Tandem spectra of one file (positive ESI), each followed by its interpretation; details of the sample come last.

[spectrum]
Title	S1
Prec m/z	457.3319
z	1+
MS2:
95.0846 / 406 "C7H11+"
107.0858 / 305 "C8H11+"
109.1016 / 1000 "C8H13+"
119.0862 / 441 "C9H11+"
121.1015 / 680 "C9H13+"
133.1008 / 396 "C10H13+"
135.0439 / 337 "C8H7O2+"
135.1168 / 409 "C10H15+"
147.0815 / 333
147.1167 / 576 "C11H15+"
161.0949 / 298
161.1347 / 384
175.1478 / 295 "C13H19+"
187.1477 / 312 "C14H19+"
191.1449 / 316
191.1812 / 555
203.1794 / 529 "C15H23+"
217.1939 / 378 "C16H25+"
ID: Tentative composition C29H45O4+. Estimated probability 0.88. RT 7.1 min.

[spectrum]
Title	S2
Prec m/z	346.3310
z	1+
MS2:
95.0853 / 96 "C7H11+"
105.0706 / 65 "C8H9+"
121.0985 / 86
188.1118 / 66
221.1486 / 65
268.3081 / 114
280.2985 / 259 "C19H38N+"
281.3048 / 70
282.3153 / 354 "C19H40N+"
292.2956 / 202
293.2938 / 76
298.3087 / 428 "C19H40NO+"
310.3113 / 1000 "C20H40NO+"
311.3162 / 371
312.3171 / 102
328.3249 / 447
329.3249 / 203
346.3303 / 196 "C20H44NO3+ (precursor)"
ID: Likely formula C20H43NO3 ([M+H]+, ion C20H44NO3+). Estimated probability 0.95. RT 6.1 min.

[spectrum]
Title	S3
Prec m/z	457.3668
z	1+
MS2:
107.0861 / 337 "C8H11+"
109.1011 / 206 "C8H13+"
119.0852 / 124 "C9H11+"
133.1028 / 151
135.1162 / 165 "C10H15+"
147.1144 / 170
159.1197 / 131
161.1318 / 155 "C12H17+"
173.1313 / 119 "C13H17+"
175.1465 / 281
177.1619 / 136
189.1641 / 254 "C14H21+"
203.1786 / 269 "C15H23+"
221.1876 / 192
231.1766 / 217
285.2253 / 129
439.3569 / 249 "C30H47O2+"
457.3678 / 1000 "C30H49O3+ (precursor)"
ID: Composition C30H49O3+; not identified further. Class: Prenol lipids. Estimated probability 1.00. RT 6.4 min.
Chance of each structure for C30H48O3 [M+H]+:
  7% Katonic acid, CC1(C(=O)O)CCC2(C)CCC3(C)C(=CCC4C5(C)CCC(O)C(C)(C)C5CCC43C)C2C1
  4% Betulinic Acid, C=C(C)C1CCC2(C(=O)O)CCC3(C)C(CCC4C5(C)CCC(O)C(C)(C)C5CCC43C)C12
  89% none of these

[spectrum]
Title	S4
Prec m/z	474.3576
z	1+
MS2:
107.0856 / 269 "C8H11+"
119.0846 / 213 "C9H11+"
121.1024 / 193
133.0997 / 176
135.0458 / 171
135.1176 / 422 "C10H15+"
149.1318 / 142 "C11H17+"
153.0570 / 172 "C11H7N+•"
177.1619 / 236
189.1667 / 250
191.1800 / 233 "C14H23+"
199.1112 / 160 "C14H15O+"
201.1667 / 292
203.1787 / 253 "C15H23+"
231.1400 / 181
275.2734 / 233 "C20H35+"
456.3489 / 1000 "C29H46NO3+"
457.3503 / 336
ID: Composition C29H48NO4+; not identified further. Estimated probability 0.98. RT 6.6 min.

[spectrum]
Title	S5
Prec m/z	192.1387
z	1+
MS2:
106.0732 / 77
107.0525 / 62
108.0802 / 58 "C7H10N+"
109.0679 / 140
117.0685 / 78
118.0669 / 57
119.0492 / 1000 "C8H7O+"
134.0951 / 78
135.0414 / 92
144.0908 / 57
158.0813 / 55
163.0799 / 53
177.0341 / 50
178.0772 / 52
190.1507 / 65
192.1393 / 123 "C12H18NO+ (precursor)"
ID: Composition C12H18NO+; not identified further. Class: Benzene and substituted derivatives. Estimated probability 1.00. RT 4.4 min.

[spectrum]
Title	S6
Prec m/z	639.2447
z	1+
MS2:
465.1940 / 285
480.2168 / 257 "C31H30NO4+"
506.1970 / 192 "C32H28NO5+"
507.2400 / 211 "C31H31N4O3+"
508.2405 / 148
517.2214 / 343
535.2344 / 387
536.2360 / 197
551.2252 / 198
552.2365 / 634
553.2392 / 294
561.2173 / 137
579.2170 / 440
580.2263 / 269
595.2563 / 158 "C34H35N4O6+"
621.2348 / 456 "C35H33N4O7+"
622.2418 / 154 "C35H34N4O7+•"
639.2463 / 1000 "C35H35N4O8+ (precursor)"
ID: Likely formula C35H34N4O8 ([M+H]+, ion C35H35N4O8+). Class: Tetrapyrroles and derivatives. Estimated probability 0.95. RT 6.8 min.

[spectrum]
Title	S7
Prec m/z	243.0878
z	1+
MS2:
103.0530 / 42
130.0645 / 54 "C9H8N+"
145.0748 / 175
157.0632 / 41
170.0720 / 203 "C10H8N3+"
172.0869 / 1000 "C10H10N3+"
173.0893 / 208
198.0666 / 542 "C11H8N3O+"
199.0710 / 58
200.0806 / 150 "C11H10N3O+"
216.0774 / 842 "C11H10N3O2+"
217.0794 / 141
243.0888 / 417 "C12H11N4O2+ (precursor)"
ID: [M+H]+, C12H10N4O2, Cc1cc2nc3[nH]c(=O)[nH]c(=O)c3nc2cc1C, lumichrome [level 2] Regioisomers cannot be ruled out by MS2. Belongs to Pteridines and derivatives. RT 3.3 min.

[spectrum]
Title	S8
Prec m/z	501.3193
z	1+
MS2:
135.1139 / 90
137.1334 / 108
161.1335 / 100
189.1618 / 140
193.1203 / 260
213.1661 / 107
385.3087 / 399 "C26H41O2+"
391.3027 / 92
399.2877 / 202 "C26H39O3+"
427.3276 / 361
428.3276 / 167 "C28H44O3+•"
437.3085 / 97
441.2994 / 410 "C28H41O4+"
455.3164 / 1000 "C29H43O4+"
456.3210 / 377
483.3106 / 120 "C30H43O5+"
499.3011 / 108
501.3207 / 718 "C30H45O6+ (precursor)"
ID: Likely formula C30H44O6 ([M+H]+, ion C30H45O6+). Estimated probability 0.92. RT 5.6 min.

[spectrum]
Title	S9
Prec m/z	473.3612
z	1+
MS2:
135.0801 / 94 "C9H11O+"
149.1331 / 57 "C11H17+"
189.1262 / 53
189.1646 / 49 "C14H21+"
273.2214 / 66 "C19H29O+"
299.2003 / 137 "C20H27O2+"
327.2694 / 79 "C23H35O+"
367.2645 / 56
381.3134 / 52 "C27H41O+"
394.2845 / 61
395.2924 / 67 "C27H39O2+"
409.3452 / 63 "C29H45O+"
419.3311 / 140 "C30H43O+"
420.3341 / 63
437.3415 / 1000 "C30H45O2+"
438.3449 / 357
455.3512 / 217 "C30H47O3+"
456.3569 / 49
ID: Likely formula C30H48O4 ([M+H]+, ion C30H49O4+). Estimated probability 0.96. RT 7.3 min.

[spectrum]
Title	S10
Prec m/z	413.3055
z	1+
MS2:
130.0886 / 250
157.1005 / 512 "C12H13+"
183.1160 / 755 "C14H15+"
185.1281 / 360
195.1162 / 262 "C15H15+"
197.1320 / 1000 "C15H17+"
199.1495 / 402
210.1369 / 245
211.1469 / 612 "C16H19+"
223.1503 / 397
225.1631 / 253 "C17H21+"
237.1659 / 347
249.1666 / 246
250.1702 / 243 "C19H22+•"
251.1725 / 254
269.1911 / 620 "C19H25O+"
279.2099 / 506 "C21H27+"
363.2673 / 296 "C26H35O+"
ID: Composition C27H41O3+; not identified further. Class: Steroids and steroid derivatives. Estimated probability 0.99. RT 5.9 min.

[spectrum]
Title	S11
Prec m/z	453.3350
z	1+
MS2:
107.0865 / 211
109.1021 / 214
121.1002 / 254 "C9H13+"
133.1005 / 298 "C10H13+"
147.1178 / 242
149.0954 / 240 "C10H13O+"
161.1330 / 307 "C12H17+"
171.1146 / 265
175.1485 / 239 "C13H19+"
177.1639 / 660 "C13H21+"
178.1704 / 232
187.1471 / 226 "C14H19+"
189.1636 / 229 "C14H21+"
215.1420 / 213 "C15H19O+"
219.1742 / 1000 "C15H23O+"
220.1757 / 245
437.3416 / 252
453.3353 / 238 "C30H45O3+ (precursor)"
ID: Composition C30H45O3+; not identified further. Class: Prenol lipids. Estimated probability 0.98. RT 7.1 min.

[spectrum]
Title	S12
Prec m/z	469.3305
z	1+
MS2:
95.0859 / 229 "C7H11+"
107.0865 / 187
109.1007 / 342 "C8H13+"
111.1168 / 255 "C8H15+"
123.1162 / 294 "C9H15+"
133.1007 / 263 "C10H13+"
135.1168 / 378 "C10H15+"
149.1304 / 244
163.1489 / 290 "C12H19+"
189.0900 / 180 "C12H13O2+"
191.1044 / 221
193.1196 / 257
203.1075 / 218 "C13H15O2+"
203.1804 / 243
219.2095 / 1000 "C16H27+"
255.2156 / 193
467.3441 / 227
469.3322 / 394 "C30H45O4+ (precursor)"
ID: Composition C30H45O4+; not identified further. Estimated probability 0.98. RT 7.5 min.

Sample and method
Organism or sample type: Atta texana
Acquired on: maXis
Method: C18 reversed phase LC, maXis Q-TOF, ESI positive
Setting: trash location TM
Extract: dichloromethane-methanol (2:1)
Material: ant trash material
Dataset: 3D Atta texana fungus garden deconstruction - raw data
